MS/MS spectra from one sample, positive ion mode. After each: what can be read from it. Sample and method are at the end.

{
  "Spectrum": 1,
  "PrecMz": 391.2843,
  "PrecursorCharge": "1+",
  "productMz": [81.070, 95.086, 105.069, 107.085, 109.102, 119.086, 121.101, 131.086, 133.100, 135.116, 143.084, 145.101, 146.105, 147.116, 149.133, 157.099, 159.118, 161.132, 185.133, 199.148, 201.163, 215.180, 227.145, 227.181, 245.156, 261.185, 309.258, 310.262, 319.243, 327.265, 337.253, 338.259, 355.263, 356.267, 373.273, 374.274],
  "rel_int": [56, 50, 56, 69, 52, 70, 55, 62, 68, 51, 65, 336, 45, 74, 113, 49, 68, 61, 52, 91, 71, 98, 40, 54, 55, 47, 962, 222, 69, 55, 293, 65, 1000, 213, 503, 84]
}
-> 12-Ketolithocholic acid, C24H38O4, [M+H]+, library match (level 2). SMILES CC(CCC(=O)O)C1CCC2C3CCC4CC(O)CCC4(C)C3CC(=O)C12C. Observed at 4.3 min.
Peak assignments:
  373.273 C24H37O3+ (loss of H2O)
  355.263 C24H35O2+ (loss of 2 H2O)
  309.258 C23H33+ (loss of CH6O4)
  215.180 C16H23+
  201.163 C15H21+
  199.148 C15H19+
  185.133 C14H17+
  161.132 C12H17+
  147.116 C11H15+
  145.101 C11H13+
  135.116 C10H15+
  133.100 C10H13+
  131.086 C10H11+
  121.101 C9H13+
  119.086 C9H11+
  109.102 C8H13+
  107.085 C8H11+
  105.069 C8H9+
  95.086 C7H11+
  81.070 C6H9+

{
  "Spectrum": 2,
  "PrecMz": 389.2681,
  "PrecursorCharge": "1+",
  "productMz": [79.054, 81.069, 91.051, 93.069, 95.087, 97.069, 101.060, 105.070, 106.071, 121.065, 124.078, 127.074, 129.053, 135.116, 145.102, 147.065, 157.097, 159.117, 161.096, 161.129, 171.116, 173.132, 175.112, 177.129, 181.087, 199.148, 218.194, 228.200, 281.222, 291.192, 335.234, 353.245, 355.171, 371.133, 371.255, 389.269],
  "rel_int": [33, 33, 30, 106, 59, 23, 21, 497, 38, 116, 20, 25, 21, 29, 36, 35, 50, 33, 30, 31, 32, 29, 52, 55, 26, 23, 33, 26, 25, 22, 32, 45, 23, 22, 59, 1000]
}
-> The ion is C24H37O4+. Confidence 0.94. Observed at 4.1 min.
Peak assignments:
  389.269 C24H37O4+ precursor
  199.148 C15H19+
  175.112 C12H15O+
  173.132 C13H17+
  171.116 C13H15+
  161.096 C11H13O+
  159.117 C12H15+
  147.065 C6H11O4+
  145.102 C11H13+
  135.116 C10H15+
  127.074 C7H11O2+
  121.065 C8H9O+
  105.070 C8H9+
  101.060 C5H9O2+
  93.069 C7H9+
  81.069 C6H9+
  79.054 C6H7+
Chance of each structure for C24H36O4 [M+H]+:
  CC1CCC2(C)C(CCC3C2CC(O)C2(C)C(C4=CC(=O)OC4)CCC32O)C1 14%
  C=C1C(=O)OCC1C1CCC2(O)C3CCC4CC(O)CCC4(C)C3CCC12C 8%
  3,12-Diketocholanic acid, CC(CCC(=O)O)C1CCC2C3CCC4CC(=O)CCC4(C)C3CC(=O)C12C 6%
  CC1OC(=O)C=C1C1CCC2(O)C3CCC4CC(O)CCC4(C)C3CCC12C 6%
  CC12CCC(O)CC1CCC1C2CCC2(C)C(C3=COC(=O)CC3)CCC12O 6%
  not listed 60%

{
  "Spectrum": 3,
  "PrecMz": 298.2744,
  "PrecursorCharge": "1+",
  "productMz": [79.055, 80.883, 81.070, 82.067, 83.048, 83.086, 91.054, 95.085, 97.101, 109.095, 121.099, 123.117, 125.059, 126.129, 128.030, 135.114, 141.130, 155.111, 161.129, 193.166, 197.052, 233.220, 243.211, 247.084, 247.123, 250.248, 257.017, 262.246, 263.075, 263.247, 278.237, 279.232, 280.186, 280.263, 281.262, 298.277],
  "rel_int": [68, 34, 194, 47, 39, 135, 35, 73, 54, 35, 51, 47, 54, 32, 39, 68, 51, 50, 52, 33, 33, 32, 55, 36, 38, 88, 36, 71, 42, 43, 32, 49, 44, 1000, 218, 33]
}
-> The ion is C18H36NO2+. Confidence 0.95. Observed at 4.3 min.
Peak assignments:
  280.263 C18H34NO+ (loss of H2O)
  125.059 C7H9O2+
  123.117 C9H15+
  97.101 C7H13+
  95.085 C7H11+
  83.086 C6H11+
  81.070 C6H9+

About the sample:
Species: Homo sapiens
Instrument: maXis
Material: stool
Extract: 90% EtOH
Clinical group: vaginal birth
Treatment: antibiotic use within <6 months
Dataset: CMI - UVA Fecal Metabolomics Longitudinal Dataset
Tags: CMI, GNPS, Fecal, Metabolomics
